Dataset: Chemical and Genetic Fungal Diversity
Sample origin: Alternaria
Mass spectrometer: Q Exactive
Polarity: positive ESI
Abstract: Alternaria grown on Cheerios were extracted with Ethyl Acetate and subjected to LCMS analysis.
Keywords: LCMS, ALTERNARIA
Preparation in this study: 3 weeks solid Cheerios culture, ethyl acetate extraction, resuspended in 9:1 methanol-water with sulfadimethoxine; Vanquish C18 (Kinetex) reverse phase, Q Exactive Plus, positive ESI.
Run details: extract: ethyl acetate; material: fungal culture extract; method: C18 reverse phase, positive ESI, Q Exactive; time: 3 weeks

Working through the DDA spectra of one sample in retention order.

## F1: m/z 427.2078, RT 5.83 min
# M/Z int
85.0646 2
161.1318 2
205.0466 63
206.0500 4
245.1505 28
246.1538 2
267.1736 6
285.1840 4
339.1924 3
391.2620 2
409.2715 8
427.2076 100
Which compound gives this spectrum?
C23H32NaO6+; most likely C23H32O6 as [M+Na]+. No structure assigned.
Annotated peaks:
- m/z 205.0466 C9H10NaO4+
- m/z 245.1505 C14H22NaO2+
- m/z 267.1736 C19H23O+
- m/z 285.1840 C19H25O2+
- m/z 339.1924 C20H28NaO3+ (loss of C3H4O3)
- m/z 427.2076 C23H32NaO6+ (precursor)

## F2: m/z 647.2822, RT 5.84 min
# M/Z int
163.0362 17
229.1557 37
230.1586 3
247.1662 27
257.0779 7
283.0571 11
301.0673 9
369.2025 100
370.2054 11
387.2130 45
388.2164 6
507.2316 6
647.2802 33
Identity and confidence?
Unknown.

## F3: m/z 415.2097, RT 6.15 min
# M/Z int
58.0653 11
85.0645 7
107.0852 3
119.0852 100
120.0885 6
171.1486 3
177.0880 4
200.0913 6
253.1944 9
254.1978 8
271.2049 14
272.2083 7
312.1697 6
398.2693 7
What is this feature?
Composition C24H31O6+; not identified further.
Annotated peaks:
- m/z 85.0645 C5H9O+
- m/z 119.0852 C9H11+
- m/z 253.1944 C19H25+
- m/z 271.2049 C19H27O+

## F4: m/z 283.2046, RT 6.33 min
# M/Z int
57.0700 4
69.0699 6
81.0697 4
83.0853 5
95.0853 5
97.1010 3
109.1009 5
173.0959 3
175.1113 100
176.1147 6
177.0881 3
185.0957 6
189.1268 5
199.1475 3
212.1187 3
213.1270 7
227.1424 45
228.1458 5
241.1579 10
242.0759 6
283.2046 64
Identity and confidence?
Composition C20H27O+; not identified further.
Annotated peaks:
- m/z 69.0699 C5H9+
- m/z 81.0697 C6H9+
- m/z 83.0853 C6H11+
- m/z 95.0853 C7H11+
- m/z 109.1009 C8H13+
- m/z 175.1113 C12H15O+
- m/z 185.0957 C13H13O+ (loss of C7H14)
- m/z 189.1268 C13H17O+ (loss of C7H10)
- m/z 213.1270 C15H17O+ (loss of C5H10)
- m/z 227.1424 C16H19O+ (loss of C4H8)
- m/z 241.1579 C17H21O+ (loss of C3H6)
- m/z 283.2046 C20H27O+ (precursor)

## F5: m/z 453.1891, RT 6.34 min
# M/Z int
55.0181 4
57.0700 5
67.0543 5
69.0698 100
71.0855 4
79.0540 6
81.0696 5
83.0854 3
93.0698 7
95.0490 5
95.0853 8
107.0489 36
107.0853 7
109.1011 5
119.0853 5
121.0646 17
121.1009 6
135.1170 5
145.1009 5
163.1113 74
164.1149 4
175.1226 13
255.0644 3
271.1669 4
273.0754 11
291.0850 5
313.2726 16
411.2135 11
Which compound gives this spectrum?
C26H29O7+; most likely C26H28O7 as [M+H]+. No structure assigned.
Ranked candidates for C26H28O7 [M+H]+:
- Bulgarialactone b, CCC(C)C=CC=CC=CC(=O)C=C(O)C1=C2C=C3CC(CO)OC=C3C(=O)C2(C)OC1=O, p=0.44
- none of these, p=0.56
Annotated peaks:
- m/z 57.0700 C4H9+
- m/z 67.0543 C5H7+
- m/z 69.0698 C5H9+
- m/z 79.0540 C6H7+
- m/z 81.0696 C6H9+
- m/z 93.0698 C7H9+
- m/z 95.0490 C6H7O+
- m/z 95.0853 C7H11+
- m/z 107.0489 C7H7O+
- m/z 107.0853 C8H11+
- m/z 109.1011 C8H13+
- m/z 119.0853 C9H11+
- m/z 121.0646 C8H9O+
- m/z 121.1009 C9H13+
- m/z 135.1170 C10H15+
- m/z 145.1009 C11H13+
- m/z 163.1113 C11H15O+
- m/z 273.0754 C15H13O5+
- m/z 291.0850 C15H15O6+

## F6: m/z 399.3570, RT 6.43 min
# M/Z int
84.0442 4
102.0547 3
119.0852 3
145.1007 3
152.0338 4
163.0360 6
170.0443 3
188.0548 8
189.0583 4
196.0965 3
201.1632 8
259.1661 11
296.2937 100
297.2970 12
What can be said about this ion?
C23H47N2O3+; most likely C23H46N2O3 as [M+H]+. No structure assigned. Likely class: Carboxylic acids and derivatives.
Ranked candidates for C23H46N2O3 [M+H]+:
- pendecamaine, CCCCCCCCCCCCCCCC(=O)NCCC[N+](C)(C)CC(=O)[O-], p=0.49
- none of these, p=0.51
Annotated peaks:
- m/z 201.1632 C15H21+
- m/z 296.2937 C19H38NO+

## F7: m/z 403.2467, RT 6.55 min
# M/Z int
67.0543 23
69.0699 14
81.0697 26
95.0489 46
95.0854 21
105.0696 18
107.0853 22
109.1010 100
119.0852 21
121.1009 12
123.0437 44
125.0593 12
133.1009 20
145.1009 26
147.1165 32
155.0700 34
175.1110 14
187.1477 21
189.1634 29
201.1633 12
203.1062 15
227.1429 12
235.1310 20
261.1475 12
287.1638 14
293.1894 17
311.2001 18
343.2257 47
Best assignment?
C24H35O5+; most likely C24H34O5 as [M+H]+. No structure assigned. Likely class: Prenol lipids.
Annotated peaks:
- m/z 67.0543 C5H7+
- m/z 69.0699 C5H9+
- m/z 81.0697 C6H9+
- m/z 95.0489 C6H7O+
- m/z 95.0854 C7H11+
- m/z 105.0696 C8H9+
- m/z 107.0853 C8H11+
- m/z 109.1010 C8H13+
- m/z 119.0852 C9H11+
- m/z 121.1009 C9H13+
- m/z 123.0437 C7H7O2+
- m/z 125.0593 C7H9O2+
- m/z 133.1009 C10H13+
- m/z 145.1009 C11H13+
- m/z 147.1165 C11H15+
- m/z 155.0700 C8H11O3+
- m/z 175.1110 C12H15O+
- m/z 187.1477 C14H19+
- m/z 189.1634 C14H21+
- m/z 201.1633 C15H21+
- m/z 203.1062 C13H15O2+
- m/z 227.1429 C16H19O+
- m/z 261.1475 C16H21O3+
- m/z 287.1638 C18H23O3+
- m/z 293.1894 C21H25O+
- m/z 311.2001 C21H27O2+ (loss of C3H8O3)
- m/z 343.2257 C22H31O3+ (loss of C2H4O2)

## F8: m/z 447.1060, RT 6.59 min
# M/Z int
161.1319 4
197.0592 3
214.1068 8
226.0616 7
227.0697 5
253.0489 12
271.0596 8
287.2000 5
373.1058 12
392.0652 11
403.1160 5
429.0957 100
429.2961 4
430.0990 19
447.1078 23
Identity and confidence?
C25H19O8+; most likely C25H18O8 as [M+H]+. No structure assigned.
Annotated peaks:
- m/z 227.0697 C14H11O3+
- m/z 253.0489 C15H9O4+
- m/z 271.0596 C15H11O5+
- m/z 373.1058 C23H17O5+ (loss of C2H2O3)
- m/z 403.1160 C24H19O6+ (loss of CO2)
- m/z 429.0957 C25H17O7+ (loss of H2O)
- m/z 447.1078 C25H19O8+ (precursor)

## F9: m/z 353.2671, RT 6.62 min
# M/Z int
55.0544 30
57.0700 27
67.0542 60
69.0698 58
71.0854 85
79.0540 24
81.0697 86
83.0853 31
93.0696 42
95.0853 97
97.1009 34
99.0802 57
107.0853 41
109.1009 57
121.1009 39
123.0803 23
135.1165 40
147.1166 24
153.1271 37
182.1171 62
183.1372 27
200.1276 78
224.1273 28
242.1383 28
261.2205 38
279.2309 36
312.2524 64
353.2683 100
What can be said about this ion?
Level 3: related to the [M+H-H2O]+ ion of 8-hydroxy-8-(3-octyloxiran-2-yl)octanoic acid, CCCCCCCCC1OC1C(O)CCCCCCC(=O)O, with +C3H4O (+56.0262 Da). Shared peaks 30, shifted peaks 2. Ion formula C21H37O4+. Treat the relationship as a lead only.
Annotated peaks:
- m/z 55.0544 C4H7+
- m/z 57.0700 C4H9+
- m/z 67.0542 C5H7+
- m/z 69.0698 C5H9+
- m/z 71.0854 C5H11+
- m/z 79.0540 C6H7+
- m/z 81.0697 C6H9+
- m/z 83.0853 C6H11+
- m/z 93.0696 C7H9+
- m/z 95.0853 C7H11+
- m/z 97.1009 C7H13+
- m/z 107.0853 C8H11+
- m/z 109.1009 C8H13+
- m/z 121.1009 C9H13+
- m/z 123.0803 C8H11O+
- m/z 135.1165 C10H15+
- m/z 147.1166 C11H15+
- m/z 153.1271 C10H17O+
- m/z 183.1372 C11H19O2+
- m/z 261.2205 C18H29O+ (loss of C3H8O3)
- m/z 279.2309 C18H31O2+ (loss of C3H6O2)
- m/z 353.2683 C21H37O4+ (precursor)

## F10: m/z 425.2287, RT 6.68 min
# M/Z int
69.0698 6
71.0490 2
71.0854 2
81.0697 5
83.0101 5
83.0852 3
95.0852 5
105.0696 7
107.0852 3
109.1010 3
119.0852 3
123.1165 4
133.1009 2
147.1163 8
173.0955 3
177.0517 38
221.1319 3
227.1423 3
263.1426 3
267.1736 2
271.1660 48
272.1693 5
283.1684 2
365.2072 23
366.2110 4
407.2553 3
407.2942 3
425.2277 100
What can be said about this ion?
C24H34NaO5+; most likely C24H34O5 as [M+Na]+. No structure assigned.
Annotated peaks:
- m/z 69.0698 C5H9+
- m/z 71.0490 C4H7O+
- m/z 71.0854 C5H11+
- m/z 81.0697 C6H9+
- m/z 83.0101 C2H4NaO2+
- m/z 83.0852 C6H11+
- m/z 95.0852 C7H11+
- m/z 105.0696 C8H9+
- m/z 107.0852 C8H11+
- m/z 109.1010 C8H13+
- m/z 119.0852 C9H11+
- m/z 123.1165 C9H15+
- m/z 133.1009 C10H13+
- m/z 147.1163 C11H15+
- m/z 173.0955 C12H13O+
- m/z 177.0517 C8H10NaO3+
- m/z 221.1319 C17H17+
- m/z 227.1423 C16H19O+
- m/z 267.1736 C19H23O+
- m/z 271.1660 C16H24NaO2+
- m/z 283.1684 C19H23O2+
- m/z 365.2072 C22H30NaO3+ (loss of C2H4O2)
- m/z 425.2277 C24H34NaO5+ (precursor)

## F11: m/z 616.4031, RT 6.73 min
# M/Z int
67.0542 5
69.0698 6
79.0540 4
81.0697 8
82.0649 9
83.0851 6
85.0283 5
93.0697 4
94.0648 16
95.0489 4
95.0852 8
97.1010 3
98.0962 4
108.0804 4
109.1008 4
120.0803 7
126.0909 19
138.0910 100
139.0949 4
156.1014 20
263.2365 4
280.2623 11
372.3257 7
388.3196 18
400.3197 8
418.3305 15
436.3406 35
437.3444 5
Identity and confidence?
Composition C32H58NO10+; not identified further.
Annotated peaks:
- m/z 67.0542 C5H7+
- m/z 69.0698 C5H9+
- m/z 79.0540 C6H7+
- m/z 81.0697 C6H9+
- m/z 82.0649 C5H8N+
- m/z 83.0851 C6H11+
- m/z 85.0283 C4H5O2+
- m/z 93.0697 C7H9+
- m/z 94.0648 C6H8N+
- m/z 95.0489 C6H7O+
- m/z 95.0852 C7H11+
- m/z 98.0962 C6H12N+
- m/z 109.1008 C8H13+
- m/z 120.0803 C8H10N+
- m/z 126.0909 C7H12NO+
- m/z 138.0910 C8H12NO+
- m/z 156.1014 C8H14NO2+
- m/z 263.2365 C18H31O+
- m/z 280.2623 C18H34NO+
- m/z 372.3257 C25H42NO+
- m/z 388.3196 C25H42NO2+
- m/z 418.3305 C26H44NO3+
- m/z 436.3406 C26H46NO4+

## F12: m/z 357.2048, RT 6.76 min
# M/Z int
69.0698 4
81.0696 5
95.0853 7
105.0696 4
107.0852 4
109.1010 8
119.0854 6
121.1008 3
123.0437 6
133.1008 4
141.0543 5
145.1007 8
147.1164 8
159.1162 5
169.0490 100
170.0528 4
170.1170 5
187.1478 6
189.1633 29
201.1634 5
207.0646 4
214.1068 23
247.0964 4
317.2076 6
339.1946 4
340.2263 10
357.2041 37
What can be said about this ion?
C22H29O4+; most likely C22H28O4 as [M+H]+. No structure assigned.
Annotated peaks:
- m/z 69.0698 C5H9+
- m/z 81.0696 C6H9+
- m/z 95.0853 C7H11+
- m/z 107.0852 C8H11+
- m/z 109.1010 C8H13+
- m/z 119.0854 C9H11+
- m/z 123.0437 C7H7O2+
- m/z 133.1008 C10H13+
- m/z 141.0543 C7H9O3+
- m/z 145.1007 C11H13+
- m/z 147.1164 C11H15+
- m/z 159.1162 C12H15+
- m/z 169.0490 C8H9O4+
- m/z 187.1478 C14H19+
- m/z 189.1633 C14H21+
- m/z 201.1634 C15H21+
- m/z 357.2041 C22H29O4+ (precursor)

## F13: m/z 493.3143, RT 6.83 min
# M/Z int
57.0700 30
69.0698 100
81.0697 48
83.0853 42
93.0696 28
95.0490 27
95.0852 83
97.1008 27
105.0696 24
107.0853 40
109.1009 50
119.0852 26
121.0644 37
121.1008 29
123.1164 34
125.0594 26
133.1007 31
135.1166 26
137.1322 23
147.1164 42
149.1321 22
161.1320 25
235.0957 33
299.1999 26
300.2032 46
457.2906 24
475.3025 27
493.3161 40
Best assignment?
Composition C28H45O7+; not identified further.
Annotated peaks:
- m/z 57.0700 C4H9+
- m/z 69.0698 C5H9+
- m/z 81.0697 C6H9+
- m/z 83.0853 C6H11+
- m/z 93.0696 C7H9+
- m/z 95.0490 C6H7O+
- m/z 95.0852 C7H11+
- m/z 97.1008 C7H13+
- m/z 105.0696 C8H9+
- m/z 107.0853 C8H11+
- m/z 109.1009 C8H13+
- m/z 119.0852 C9H11+
- m/z 121.0644 C8H9O+
- m/z 121.1008 C9H13+
- m/z 123.1164 C9H15+
- m/z 125.0594 C7H9O2+
- m/z 133.1007 C10H13+
- m/z 135.1166 C10H15+
- m/z 137.1322 C10H17+
- m/z 147.1164 C11H15+
- m/z 149.1321 C11H17+
- m/z 161.1320 C12H17+
- m/z 235.0957 C13H15O4+
- m/z 299.1999 C20H27O2+
- m/z 475.3025 C28H43O6+ (loss of H2O)
- m/z 493.3161 C28H45O7+ (precursor)

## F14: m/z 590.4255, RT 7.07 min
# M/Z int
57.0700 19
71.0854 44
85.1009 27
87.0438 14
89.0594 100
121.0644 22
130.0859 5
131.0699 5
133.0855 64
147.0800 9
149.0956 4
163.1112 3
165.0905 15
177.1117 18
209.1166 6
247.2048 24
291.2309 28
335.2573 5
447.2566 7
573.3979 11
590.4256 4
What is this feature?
Composition C31H60NO9+; not identified further. Likely class: Phenol ethers.
Annotated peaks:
- m/z 57.0700 C4H9+
- m/z 71.0854 C5H11+
- m/z 85.1009 C6H13+
- m/z 87.0438 C4H7O2+
- m/z 121.0644 C8H9O+
- m/z 131.0699 C6H11O3+
- m/z 147.0800 C10H11O+
- m/z 149.0956 C10H13O+
- m/z 165.0905 C10H13O2+
- m/z 209.1166 C12H17O3+
- m/z 247.2048 C17H27O+
- m/z 291.2309 C19H31O2+
- m/z 447.2566 C22H39O9+
- m/z 573.3979 C31H57O9+ (loss of NH3)
- m/z 590.4256 C31H60NO9+ (precursor)

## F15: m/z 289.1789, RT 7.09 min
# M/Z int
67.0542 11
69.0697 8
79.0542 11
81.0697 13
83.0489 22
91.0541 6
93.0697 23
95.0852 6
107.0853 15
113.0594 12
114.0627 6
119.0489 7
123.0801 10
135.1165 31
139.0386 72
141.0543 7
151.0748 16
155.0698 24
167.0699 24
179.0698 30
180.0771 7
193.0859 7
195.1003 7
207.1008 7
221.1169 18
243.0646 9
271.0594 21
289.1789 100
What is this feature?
Composition C18H25O3+; not identified further.
Annotated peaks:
- m/z 67.0542 C5H7+
- m/z 69.0697 C5H9+
- m/z 79.0542 C6H7+
- m/z 81.0697 C6H9+
- m/z 83.0489 C5H7O+
- m/z 91.0541 C7H7+
- m/z 93.0697 C7H9+
- m/z 95.0852 C7H11+
- m/z 107.0853 C8H11+
- m/z 113.0594 C6H9O2+
- m/z 119.0489 C8H7O+
- m/z 123.0801 C8H11O+
- m/z 135.1165 C10H15+
- m/z 139.0386 C7H7O3+
- m/z 141.0543 C7H9O3+
- m/z 151.0748 C9H11O2+
- m/z 155.0698 C8H11O3+
- m/z 167.0699 C9H11O3+
- m/z 179.0698 C10H11O3+
- m/z 193.0859 C11H13O3+ (loss of C7H12)
- m/z 195.1003 C11H15O3+ (loss of C7H10)
- m/z 207.1008 C12H15O3+ (loss of C6H10)
- m/z 221.1169 C13H17O3+ (loss of C5H8)
- m/z 289.1789 C18H25O3+ (precursor)

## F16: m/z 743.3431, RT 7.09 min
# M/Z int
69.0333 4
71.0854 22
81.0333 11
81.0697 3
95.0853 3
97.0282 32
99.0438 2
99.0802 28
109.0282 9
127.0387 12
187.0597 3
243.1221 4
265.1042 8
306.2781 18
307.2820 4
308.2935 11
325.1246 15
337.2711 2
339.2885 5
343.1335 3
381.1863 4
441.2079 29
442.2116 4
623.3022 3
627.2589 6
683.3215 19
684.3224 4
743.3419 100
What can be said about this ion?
C34H56NaO16+; most likely C34H56O16 as [M+Na]+. No structure assigned. Likely class: Saccharolipids.
Annotated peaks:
- m/z 69.0333 C4H5O+
- m/z 71.0854 C5H11+
- m/z 81.0333 C5H5O+
- m/z 81.0697 C6H9+
- m/z 95.0853 C7H11+
- m/z 97.0282 C5H5O2+
- m/z 99.0438 C5H7O2+
- m/z 99.0802 C6H11O+
- m/z 109.0282 C6H5O2+
- m/z 127.0387 C6H7O3+
- m/z 187.0597 C8H11O5+
- m/z 243.1221 C12H19O5+
- m/z 265.1042 C12H18NaO5+
- m/z 325.1246 C14H22NaO7+
- m/z 337.2711 C19H38NaO3+
- m/z 339.2885 C21H39O3+
- m/z 381.1863 C18H30NaO7+
- m/z 441.2079 C20H34NaO9+
- m/z 623.3022 C30H48NaO12+
- m/z 627.2589 C28H44NaO14+
- m/z 683.3215 C32H52NaO14+ (loss of C2H4O2)
- m/z 743.3419 C34H56NaO16+ (precursor)

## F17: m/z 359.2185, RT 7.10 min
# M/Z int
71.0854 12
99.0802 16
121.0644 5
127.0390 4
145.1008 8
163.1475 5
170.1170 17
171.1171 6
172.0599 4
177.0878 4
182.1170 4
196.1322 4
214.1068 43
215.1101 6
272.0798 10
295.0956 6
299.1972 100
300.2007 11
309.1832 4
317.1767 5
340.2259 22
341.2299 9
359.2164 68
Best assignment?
C20H32NaO4+; most likely C20H32O4 as [M+Na]+. No structure assigned.
Annotated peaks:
- m/z 71.0854 C5H11+
- m/z 99.0802 C6H11O+
- m/z 121.0644 C8H9O+
- m/z 145.1008 C11H13+
- m/z 163.1475 C12H19+
- m/z 171.1171 C13H15+
- m/z 177.0878 C9H14NaO2+
- m/z 299.1972 C18H28NaO2+ (loss of C2H4O2)
- m/z 359.2164 C20H32NaO4+ (precursor)

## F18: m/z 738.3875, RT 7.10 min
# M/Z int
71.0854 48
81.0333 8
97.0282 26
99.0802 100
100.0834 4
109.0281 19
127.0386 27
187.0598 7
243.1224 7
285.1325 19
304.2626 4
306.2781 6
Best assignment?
C34H60NO16+; most likely C34H56O16 as [M+NH4]+. No structure assigned. Likely class: Saccharolipids.
Annotated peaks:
- m/z 71.0854 C5H11+
- m/z 81.0333 C5H5O+
- m/z 97.0282 C5H5O2+
- m/z 99.0802 C6H11O+
- m/z 109.0281 C6H5O2+
- m/z 127.0386 C6H7O3+
- m/z 187.0598 C8H11O5+
- m/z 243.1224 C12H19O5+
- m/z 285.1325 C14H21O6+
- m/z 306.2781 C20H36NO+

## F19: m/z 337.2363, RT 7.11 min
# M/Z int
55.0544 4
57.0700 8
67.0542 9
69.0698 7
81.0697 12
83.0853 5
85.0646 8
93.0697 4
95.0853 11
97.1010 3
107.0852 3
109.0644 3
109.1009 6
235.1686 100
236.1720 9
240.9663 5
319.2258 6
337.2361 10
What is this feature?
Composition C20H33O4+; not identified further.
Annotated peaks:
- m/z 55.0544 C4H7+
- m/z 57.0700 C4H9+
- m/z 67.0542 C5H7+
- m/z 69.0698 C5H9+
- m/z 81.0697 C6H9+
- m/z 83.0853 C6H11+
- m/z 85.0646 C5H9O+
- m/z 95.0853 C7H11+
- m/z 109.1009 C8H13+
- m/z 235.1686 C15H23O2+
- m/z 319.2258 C20H31O3+ (loss of H2O)
- m/z 337.2361 C20H33O4+ (precursor)

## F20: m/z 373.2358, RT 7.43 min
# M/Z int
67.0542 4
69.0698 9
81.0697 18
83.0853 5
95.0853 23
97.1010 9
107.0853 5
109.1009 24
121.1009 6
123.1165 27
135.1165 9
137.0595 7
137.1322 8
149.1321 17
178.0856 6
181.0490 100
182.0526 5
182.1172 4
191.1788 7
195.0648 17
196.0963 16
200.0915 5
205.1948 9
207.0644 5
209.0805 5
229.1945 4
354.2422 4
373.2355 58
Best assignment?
Composition C23H33O4+; not identified further.
Annotated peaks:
- m/z 67.0542 C5H7+
- m/z 69.0698 C5H9+
- m/z 81.0697 C6H9+
- m/z 83.0853 C6H11+
- m/z 95.0853 C7H11+
- m/z 97.1010 C7H13+
- m/z 107.0853 C8H11+
- m/z 109.1009 C8H13+
- m/z 121.1009 C9H13+
- m/z 123.1165 C9H15+
- m/z 135.1165 C10H15+
- m/z 137.0595 C8H9O2+
- m/z 137.1322 C10H17+
- m/z 149.1321 C11H17+
- m/z 181.0490 C9H9O4+
- m/z 191.1788 C14H23+
- m/z 195.0648 C10H11O4+
- m/z 205.1948 C15H25+
- m/z 207.0644 C11H11O4+
- m/z 209.0805 C11H13O4+
- m/z 229.1945 C17H25+
- m/z 373.2355 C23H33O4+ (precursor)
